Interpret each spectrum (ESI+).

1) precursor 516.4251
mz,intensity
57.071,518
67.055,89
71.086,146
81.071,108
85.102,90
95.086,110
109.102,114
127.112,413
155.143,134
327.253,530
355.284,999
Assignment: C29H58NO6+; most likely C29H54O6 as [M+NH4]+. No structure assigned. Likely class: Glycerolipids. Confidence 0.99. RT 349 s.
Peaks:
- m/z 355.284 C21H39O4+
- m/z 327.253 C19H35O4+
- m/z 155.143 C10H19O+
- m/z 127.112 C8H15O+
- m/z 109.102 C8H13+
- m/z 95.086 C7H11+
- m/z 85.102 C6H13+
- m/z 81.071 C6H9+
- m/z 71.086 C5H11+
- m/z 67.055 C5H7+
- m/z 57.071 C4H9+

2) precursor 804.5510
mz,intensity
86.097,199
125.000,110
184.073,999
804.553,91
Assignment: Fragments are those of a phosphatidylcholine. Mass fits PC 38:7, C46H78NO8P, as [M+H]+. Only the total of carbons and double bonds is known. RT 360 s.
Peaks:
- m/z 804.553 precursor
- m/z 184.073 C5H15NO4P+
- m/z 125.000 C2H6O4P+
- m/z 86.097 C5H12N+

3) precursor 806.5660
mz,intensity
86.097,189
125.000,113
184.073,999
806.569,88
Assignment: Level 3: PC 38:6 | C46H80NO8P | [M+H]+. RT 353 s.
Peaks:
- m/z 806.569 precursor
- m/z 184.073 C5H15NO4P+
- m/z 125.000 C2H6O4P+
- m/z 86.097 C5H12N+

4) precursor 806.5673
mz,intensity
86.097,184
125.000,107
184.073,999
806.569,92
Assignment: phosphatidylcholine; PC 38:6; C46H80NO8P; [M+H]+. RT 402 s.
Peaks:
- m/z 806.569 precursor
- m/z 184.073 C5H15NO4P+
- m/z 125.000 C2H6O4P+
- m/z 86.097 C5H12N+

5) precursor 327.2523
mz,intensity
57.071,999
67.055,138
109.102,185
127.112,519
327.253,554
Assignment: The ion is C19H35O4+. May be an in-source fragment. Confidence 0.99. RT 371 s.
Peaks:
- m/z 327.253 precursor
- m/z 127.112 C8H15O+
- m/z 109.102 C8H13+
- m/z 67.055 C5H7+
- m/z 57.071 C4H9+

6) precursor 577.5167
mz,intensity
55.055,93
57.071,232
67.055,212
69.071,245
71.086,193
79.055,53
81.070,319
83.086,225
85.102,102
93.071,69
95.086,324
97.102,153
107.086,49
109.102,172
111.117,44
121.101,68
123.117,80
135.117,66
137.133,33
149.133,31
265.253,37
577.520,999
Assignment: The ion is C37H69O4+. Confidence 1.00. RT 422 s.
Peaks:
- m/z 577.520 precursor
- m/z 265.253 C18H33O+
- m/z 149.133 C11H17+
- m/z 137.133 C10H17+
- m/z 135.117 C10H15+
- m/z 123.117 C9H15+
- m/z 121.101 C9H13+
- m/z 111.117 C8H15+
- m/z 109.102 C8H13+
- m/z 107.086 C8H11+
- m/z 97.102 C7H13+
- m/z 95.086 C7H11+
- m/z 93.071 C7H9+
- m/z 85.102 C6H13+
- m/z 83.086 C6H11+
- m/z 81.070 C6H9+
- m/z 79.055 C6H7+
- m/z 71.086 C5H11+
- m/z 69.071 C5H9+
- m/z 67.055 C5H7+
- m/z 57.071 C4H9+
- m/z 55.055 C4H7+

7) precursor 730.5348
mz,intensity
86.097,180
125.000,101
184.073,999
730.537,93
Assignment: PC 32:2, C40H76NO8P, [M+H]+; phosphatidylcholine by its class-specific fragments. RT 352 s.
Peaks:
- m/z 730.537 precursor
- m/z 184.073 C5H15NO4P+
- m/z 125.000 C2H6O4P+
- m/z 86.097 C5H12N+

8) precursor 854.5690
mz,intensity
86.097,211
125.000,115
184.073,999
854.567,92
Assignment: phosphatidylcholine; PC 42:10; C50H80NO8P; [M+H]+. Only the total of carbons and double bonds is known. RT 336 s.
Peaks:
- m/z 854.567 precursor
- m/z 184.073 C5H15NO4P+
- m/z 125.000 C2H6O4P+
- m/z 86.097 C5H12N+

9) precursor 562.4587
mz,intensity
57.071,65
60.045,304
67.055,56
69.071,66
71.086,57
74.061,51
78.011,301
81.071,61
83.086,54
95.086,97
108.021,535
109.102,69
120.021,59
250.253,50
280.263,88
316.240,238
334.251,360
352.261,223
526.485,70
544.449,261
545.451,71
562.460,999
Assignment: Formula only (level 4): C31H64NO5P, [M+H]+. RT 418 s.
Peaks:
- m/z 562.460 precursor
- m/z 544.449 C31H63NO4P+ loss of H2O
- m/z 352.261 C17H39NO4P+
- m/z 334.251 C17H37NO3P+
- m/z 280.263 C18H34NO+
- m/z 250.253 C17H32N+
- m/z 109.102 C8H13+
- m/z 95.086 C7H11+
- m/z 83.086 C6H11+
- m/z 81.071 C6H9+
- m/z 74.061 C3H8NO+
- m/z 71.086 C5H11+
- m/z 69.071 C5H9+
- m/z 67.055 C5H7+
- m/z 60.045 C2H6NO+
- m/z 57.071 C4H9+

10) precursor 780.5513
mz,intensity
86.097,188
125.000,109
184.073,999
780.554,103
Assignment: Level 3: PC 36:5 | C44H78NO8P | [M+H]+. RT 346 s.
Peaks:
- m/z 780.554 precursor
- m/z 184.073 C5H15NO4P+
- m/z 125.000 C2H6O4P+
- m/z 86.097 C5H12N+

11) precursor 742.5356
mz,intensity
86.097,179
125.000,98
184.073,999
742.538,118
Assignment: The ion is C41H77NO8P+. Likely class: Glycerophospholipids. Confidence 1.00. RT 359 s.
Peaks:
- m/z 742.538 precursor
- m/z 184.073 C5H15NO4P+
- m/z 125.000 C2H6O4P+
- m/z 86.097 C5H12N+

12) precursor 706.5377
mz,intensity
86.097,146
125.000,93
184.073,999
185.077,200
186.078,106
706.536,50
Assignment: [M+H]+ of PC 30:0, C38H76NO8P (rule-based lipid annotation). RT 414 s.
Peaks:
- m/z 706.536 precursor
- m/z 184.073 C5H15NO4P+
- m/z 125.000 C2H6O4P+
- m/z 86.097 C5H12N+

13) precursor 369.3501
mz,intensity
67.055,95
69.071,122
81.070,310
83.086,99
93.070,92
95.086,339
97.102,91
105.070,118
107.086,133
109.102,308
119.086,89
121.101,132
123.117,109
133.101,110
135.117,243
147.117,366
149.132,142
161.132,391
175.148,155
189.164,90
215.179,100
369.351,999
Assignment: The ion is C27H45+. Likely class: Steroids and steroid derivatives. Confidence 1.00. RT 414 s.
Peaks:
- m/z 369.351 precursor
- m/z 215.179 C16H23+
- m/z 189.164 C14H21+
- m/z 175.148 C13H19+
- m/z 161.132 C12H17+
- m/z 149.132 C11H17+
- m/z 147.117 C11H15+
- m/z 135.117 C10H15+
- m/z 133.101 C10H13+
- m/z 123.117 C9H15+
- m/z 121.101 C9H13+
- m/z 119.086 C9H11+
- m/z 109.102 C8H13+
- m/z 107.086 C8H11+
- m/z 105.070 C8H9+
- m/z 97.102 C7H13+
- m/z 95.086 C7H11+
- m/z 93.070 C7H9+
- m/z 83.086 C6H11+
- m/z 81.070 C6H9+
- m/z 69.071 C5H9+
- m/z 67.055 C5H7+

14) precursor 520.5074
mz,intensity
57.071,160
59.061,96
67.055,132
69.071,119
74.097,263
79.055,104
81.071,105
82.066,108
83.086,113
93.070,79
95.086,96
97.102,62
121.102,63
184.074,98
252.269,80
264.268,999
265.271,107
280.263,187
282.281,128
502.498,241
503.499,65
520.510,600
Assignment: The ion is C34H66NO2+. Confidence 1.00. RT 417 s.
Peaks:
- m/z 520.510 precursor
- m/z 502.498 C34H64NO+ loss of H2O
- m/z 282.281 C18H36NO+
- m/z 280.263 C18H34NO+
- m/z 264.268 C18H34N+
- m/z 252.269 C17H34N+
- m/z 121.102 C9H13+
- m/z 97.102 C7H13+
- m/z 95.086 C7H11+
- m/z 93.070 C7H9+
- m/z 83.086 C6H11+
- m/z 82.066 C5H8N+
- m/z 81.071 C6H9+
- m/z 79.055 C6H7+
- m/z 74.097 C4H12N+
- m/z 69.071 C5H9+
- m/z 67.055 C5H7+
- m/z 57.071 C4H9+

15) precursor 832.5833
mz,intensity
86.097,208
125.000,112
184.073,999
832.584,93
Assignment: Lipid: PC 40:7 (C48H82NO8P, [M+H]+). Sum composition; the individual chains are not resolved. RT 404 s.
Peaks:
- m/z 832.584 precursor
- m/z 184.073 C5H15NO4P+
- m/z 125.000 C2H6O4P+
- m/z 86.097 C5H12N+

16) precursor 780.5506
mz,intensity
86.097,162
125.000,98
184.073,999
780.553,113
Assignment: Fragments are those of a phosphatidylcholine. Mass fits PC 36:5, C44H78NO8P, as [M+H]+. Sum composition; the individual chains are not resolved. RT 379 s.
Peaks:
- m/z 780.553 precursor
- m/z 184.073 C5H15NO4P+
- m/z 125.000 C2H6O4P+
- m/z 86.097 C5H12N+

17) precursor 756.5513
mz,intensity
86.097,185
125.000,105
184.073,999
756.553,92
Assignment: Level 3: PC 34:3 | C42H78NO8P | [M+H]+. RT 366 s.
Peaks:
- m/z 756.553 precursor
- m/z 184.073 C5H15NO4P+
- m/z 125.000 C2H6O4P+
- m/z 86.097 C5H12N+

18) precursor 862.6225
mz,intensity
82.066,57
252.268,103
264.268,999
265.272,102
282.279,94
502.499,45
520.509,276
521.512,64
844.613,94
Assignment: Lipid Hex2Cer 18:1;O2/16:0 (C46H87NO13, [M+H]+), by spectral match. Belongs to dihexosylceramide. RT 418 s.
Peaks:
- m/z 844.613 C46H86NO12+ loss of H2O
- m/z 520.509 C34H66NO2+
- m/z 502.499 C34H64NO+
- m/z 282.279 C18H36NO+
- m/z 264.268 C18H34N+
- m/z 252.268 C17H34N+
- m/z 82.066 C5H8N+

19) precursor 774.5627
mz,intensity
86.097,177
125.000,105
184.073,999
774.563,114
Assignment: The ion is C42H81NO9P+. Likely class: Glycerophospholipids. Confidence 0.95. RT 354 s.
Peaks:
- m/z 774.563 precursor
- m/z 184.073 C5H15NO4P+
- m/z 125.000 C2H6O4P+
- m/z 86.097 C5H12N+

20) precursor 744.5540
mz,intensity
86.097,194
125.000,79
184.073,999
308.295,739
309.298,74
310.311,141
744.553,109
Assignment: Best ion formula, uncertain: C41H79NO8P+. Likely class: Glycerophospholipids. Confidence 0.64. RT 387 s.
Peaks:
- m/z 744.553 precursor
- m/z 310.311 C20H40NO+
- m/z 308.295 C20H38NO+
- m/z 184.073 C5H15NO4P+
- m/z 125.000 C2H6O4P+
- m/z 86.097 C5H12N+

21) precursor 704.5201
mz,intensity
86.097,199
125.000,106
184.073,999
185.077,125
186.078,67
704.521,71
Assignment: Lipid: PC 30:1 (C38H74NO8P, [M+H]+). RT 345 s.
Peaks:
- m/z 704.521 precursor
- m/z 184.073 C5H15NO4P+
- m/z 125.000 C2H6O4P+
- m/z 86.097 C5H12N+

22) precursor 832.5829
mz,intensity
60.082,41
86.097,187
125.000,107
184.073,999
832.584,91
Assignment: phosphatidylcholine; PC 40:7; C48H82NO8P; [M+H]+. Sum composition; the individual chains are not resolved. RT 374 s.
Peaks:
- m/z 832.584 precursor
- m/z 184.073 C5H15NO4P+
- m/z 125.000 C2H6O4P+
- m/z 86.097 C5H12N+
- m/z 60.082 C3H10N+

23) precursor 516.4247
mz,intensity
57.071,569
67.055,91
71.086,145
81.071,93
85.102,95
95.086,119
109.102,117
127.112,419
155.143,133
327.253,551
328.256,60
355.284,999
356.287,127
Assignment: C29H58NO6+; most likely C29H54O6 as [M+NH4]+. No structure assigned. Confidence 0.99. RT 396 s.
Peaks:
- m/z 355.284 C21H39O4+
- m/z 327.253 C19H35O4+
- m/z 155.143 C10H19O+
- m/z 127.112 C8H15O+
- m/z 109.102 C8H13+
- m/z 95.086 C7H11+
- m/z 85.102 C6H13+
- m/z 81.071 C6H9+
- m/z 71.086 C5H11+
- m/z 67.055 C5H7+
- m/z 57.071 C4H9+

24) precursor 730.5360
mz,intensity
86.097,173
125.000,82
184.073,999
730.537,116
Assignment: phosphatidylcholine; PC 32:2; C40H76NO8P; [M+H]+. Only the total of carbons and double bonds is known. RT 380 s.
Peaks:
- m/z 730.537 precursor
- m/z 184.073 C5H15NO4P+
- m/z 125.000 C2H6O4P+
- m/z 86.097 C5H12N+

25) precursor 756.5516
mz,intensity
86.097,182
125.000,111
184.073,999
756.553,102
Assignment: Level 3: PC 34:3 | C42H78NO8P | [M+H]+. RT 401 s.
Peaks:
- m/z 756.553 precursor
- m/z 184.073 C5H15NO4P+
- m/z 125.000 C2H6O4P+
- m/z 86.097 C5H12N+

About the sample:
Source: Homo sapiens
Study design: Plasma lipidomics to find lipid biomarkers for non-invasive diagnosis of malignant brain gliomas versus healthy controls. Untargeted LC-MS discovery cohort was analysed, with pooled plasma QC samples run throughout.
Extract: chloroform/methanol (2:1)
Material: plasma
Study: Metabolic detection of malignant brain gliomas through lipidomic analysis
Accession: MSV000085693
